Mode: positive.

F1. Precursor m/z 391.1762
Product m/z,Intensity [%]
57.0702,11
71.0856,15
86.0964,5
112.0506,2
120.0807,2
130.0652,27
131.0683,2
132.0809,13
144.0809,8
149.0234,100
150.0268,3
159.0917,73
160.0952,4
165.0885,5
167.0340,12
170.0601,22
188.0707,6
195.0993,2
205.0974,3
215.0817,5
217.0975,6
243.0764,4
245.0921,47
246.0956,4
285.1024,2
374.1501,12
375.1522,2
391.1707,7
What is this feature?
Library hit: H-trp-trp-oh; C22H22N4O3; [M+H]+; NC(Cc1c[nH]c2ccccc12)C(=O)NC(Cc1c[nH]c2ccccc12)C(=O)O. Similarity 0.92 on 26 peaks. tR 213 s.
Peaks:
  m/z 57.0702 C4H9+
  m/z 71.0856 C5H11+
  m/z 86.0964 C5H12N+
  m/z 120.0807 C8H10N+
  m/z 130.0652 C9H8N+ indolylmethyl (quinolinium)
  m/z 132.0809 C9H10N+ from *Cc1c[nH]c2ccccc12
  m/z 144.0809 C10H10N+
  m/z 149.0234 C8H5O3+
  m/z 159.0917 C10H11N2+ tryptophan immonium
  m/z 170.0601 C11H8NO+
  m/z 188.0707 C11H10NO2+ from *C(Cc1c[nH]c2ccccc12)C(=O)O
  m/z 205.0974 C11H13N2O2+ from *NC(Cc1c[nH]c2ccccc12)C(=O)O
  m/z 215.0817 C12H11N2O2+
  m/z 217.0975 C12H13N2O2+
  m/z 243.0764 C13H11N2O3+
  m/z 245.0921 C13H13N2O3+
  m/z 285.1024 C19H13N2O+
  m/z 374.1501 C22H20N3O3+

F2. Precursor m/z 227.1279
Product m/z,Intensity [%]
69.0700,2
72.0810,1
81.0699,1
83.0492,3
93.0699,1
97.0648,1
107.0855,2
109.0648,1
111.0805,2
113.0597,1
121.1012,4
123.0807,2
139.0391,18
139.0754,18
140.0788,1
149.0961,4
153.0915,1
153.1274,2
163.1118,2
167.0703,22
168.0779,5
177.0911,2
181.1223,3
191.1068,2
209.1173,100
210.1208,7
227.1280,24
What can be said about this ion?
C12H19O4+; most likely C12H18O4 as [M+H]+. No structure assigned. Class: Pyrans. tR 215 s.
Peaks:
  m/z 139.0391 C7H7O3+
  m/z 139.0754 C8H11O2+
  m/z 167.0703 C9H11O3+
  m/z 209.1173 C12H17O3+
  m/z 227.1280 precursor
Chance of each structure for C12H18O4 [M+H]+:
  Scopupyrone, COc1cc(C(C)CC(C)O)oc(=O)c1C, p=0.31
  not listed, p=0.69

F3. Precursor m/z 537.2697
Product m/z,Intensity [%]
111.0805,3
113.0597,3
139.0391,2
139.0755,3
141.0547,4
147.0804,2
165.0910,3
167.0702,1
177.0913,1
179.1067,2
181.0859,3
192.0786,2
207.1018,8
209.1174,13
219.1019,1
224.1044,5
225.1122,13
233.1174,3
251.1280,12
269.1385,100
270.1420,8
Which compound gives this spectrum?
Ion formula C28H41O10+; adduct and structure open. Class: Pyrans. tR 216 s.
Peaks:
  m/z 207.1018 C12H15O3+
  m/z 209.1174 C12H17O3+
  m/z 225.1122 C12H17O4+
  m/z 251.1280 C14H19O4+
  m/z 269.1385 C14H21O5+

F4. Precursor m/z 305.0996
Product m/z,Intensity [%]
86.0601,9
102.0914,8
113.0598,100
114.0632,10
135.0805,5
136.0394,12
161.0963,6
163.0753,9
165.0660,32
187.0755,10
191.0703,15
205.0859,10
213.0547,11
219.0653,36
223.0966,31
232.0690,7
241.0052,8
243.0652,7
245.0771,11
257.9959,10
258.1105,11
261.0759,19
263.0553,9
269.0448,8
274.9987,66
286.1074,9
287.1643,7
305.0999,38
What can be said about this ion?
C14H18NaO6+; most likely C14H18O6 as [M+Na]+. No structure assigned. tR 214 s.
Peaks:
  m/z 113.0598 C6H9O2+
  m/z 135.0805 C9H11O+
  m/z 161.0963 C11H13O+
  m/z 163.0753 C10H11O2+
  m/z 187.0755 C12H11O2+
  m/z 191.0703 C11H11O3+
  m/z 205.0859 C12H13O3+
  m/z 213.0547 C13H9O3+
  m/z 219.0653 C12H11O4+
  m/z 223.0966 C12H15O4+
  m/z 305.0999 precursor

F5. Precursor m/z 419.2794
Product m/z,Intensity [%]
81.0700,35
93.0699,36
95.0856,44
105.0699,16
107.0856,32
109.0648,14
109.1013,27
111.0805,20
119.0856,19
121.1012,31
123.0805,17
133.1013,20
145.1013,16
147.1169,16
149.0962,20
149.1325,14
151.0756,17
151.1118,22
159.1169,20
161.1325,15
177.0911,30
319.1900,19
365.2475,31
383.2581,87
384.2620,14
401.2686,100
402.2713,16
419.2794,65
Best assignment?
C25H39O5+; most likely C25H38O5 as [M+H]+. No structure assigned. tR 216 s.
Peaks:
  m/z 81.0700 C6H9+
  m/z 93.0699 C7H9+
  m/z 95.0856 C7H11+
  m/z 105.0699 C8H9+
  m/z 107.0856 C8H11+
  m/z 109.0648 C7H9O+
  m/z 109.1013 C8H13+
  m/z 111.0805 C7H11O+
  m/z 119.0856 C9H11+
  m/z 123.0805 C8H11O+
  m/z 133.1013 C10H13+
  m/z 145.1013 C11H13+
  m/z 147.1169 C11H15+
  m/z 149.0962 C10H13O+
  m/z 149.1325 C11H17+
  m/z 151.0756 C9H11O2+
  m/z 151.1118 C10H15O+
  m/z 159.1169 C12H15+
  m/z 161.1325 C12H17+
  m/z 177.0911 C11H13O2+
  m/z 319.1900 C19H27O4+
  m/z 365.2475 C25H33O2+
  m/z 383.2581 C25H35O3+
  m/z 401.2686 C25H37O4+
  m/z 419.2794 precursor

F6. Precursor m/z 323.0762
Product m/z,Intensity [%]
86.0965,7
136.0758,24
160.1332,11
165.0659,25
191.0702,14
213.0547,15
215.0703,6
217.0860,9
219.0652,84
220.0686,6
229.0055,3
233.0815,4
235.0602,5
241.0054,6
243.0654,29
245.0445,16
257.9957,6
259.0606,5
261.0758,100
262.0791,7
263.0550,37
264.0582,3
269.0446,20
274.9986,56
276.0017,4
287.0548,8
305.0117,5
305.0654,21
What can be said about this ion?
C15H15O8+; most likely C15H14O8 as [M+H]+. No structure assigned. tR 213 s.
Peaks:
  m/z 191.0702 C11H11O3+
  m/z 213.0547 C13H9O3+
  m/z 215.0703 C13H11O3+
  m/z 217.0860 C13H13O3+
  m/z 219.0652 C12H11O4+
  m/z 235.0602 C12H11O5+
  m/z 243.0654 C14H11O4+
  m/z 245.0445 C13H9O5+
  m/z 259.0606 C14H11O5+
  m/z 261.0758 C14H13O5+
  m/z 263.0550 C13H11O6+
  m/z 269.0446 C15H9O5+
  m/z 287.0548 C15H11O6+
  m/z 305.0654 C15H13O7+
Chance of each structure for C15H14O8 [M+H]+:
  COc1cc(O)c(C(=O)O)c(C2=CC(=O)OC2(C)CC(=O)O)c1, p=0.32
  COc1cc(O)c2c(c1)C1(CC(=O)O)OC(=O)CC1(C)OC2=O, p=0.08
  COc1cc(O)c2c(c1)C(=CC(=O)O)C(C)(CC(=O)O)OC2=O, p=0.06
  not listed, p=0.54

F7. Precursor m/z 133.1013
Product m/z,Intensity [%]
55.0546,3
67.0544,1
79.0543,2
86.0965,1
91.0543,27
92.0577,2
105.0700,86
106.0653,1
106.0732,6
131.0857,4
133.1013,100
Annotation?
Ion formula C10H13+; adduct and structure open. tR 216 s.
Peaks:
  m/z 91.0543 C7H7+
  m/z 105.0700 C8H9+
  m/z 133.1013 precursor

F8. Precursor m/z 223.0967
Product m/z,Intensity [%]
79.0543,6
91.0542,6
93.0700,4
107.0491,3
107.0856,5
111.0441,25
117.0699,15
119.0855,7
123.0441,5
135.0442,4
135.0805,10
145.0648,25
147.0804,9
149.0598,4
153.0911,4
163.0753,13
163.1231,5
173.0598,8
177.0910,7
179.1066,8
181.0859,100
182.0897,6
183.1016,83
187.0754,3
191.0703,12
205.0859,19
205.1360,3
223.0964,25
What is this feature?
Ion formula C12H15O4+; adduct and structure open. tR 214 s.
Peaks:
  m/z 79.0543 C6H7+
  m/z 91.0542 C7H7+
  m/z 107.0856 C8H11+
  m/z 111.0441 C6H7O2+
  m/z 117.0699 C9H9+
  m/z 119.0855 C9H11+
  m/z 123.0441 C7H7O2+
  m/z 135.0442 C8H7O2+
  m/z 135.0805 C9H11O+
  m/z 145.0648 C10H9O+
  m/z 147.0804 C10H11O+
  m/z 153.0911 C9H13O2+
  m/z 163.0753 C10H11O2+
  m/z 173.0598 C11H9O2+
  m/z 177.0910 C11H13O2+
  m/z 179.1066 C11H15O2+
  m/z 181.0859 C10H13O3+
  m/z 191.0703 C11H11O3+
  m/z 205.0859 C12H13O3+
  m/z 223.0964 precursor

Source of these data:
Sample origin: Alternaria
Instrument: Q Exactive
Study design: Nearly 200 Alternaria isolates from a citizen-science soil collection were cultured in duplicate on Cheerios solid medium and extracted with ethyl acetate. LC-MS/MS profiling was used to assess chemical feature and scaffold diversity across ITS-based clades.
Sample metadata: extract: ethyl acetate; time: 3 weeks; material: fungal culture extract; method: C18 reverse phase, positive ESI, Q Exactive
Study: Chemical and Genetic Fungal Diversity
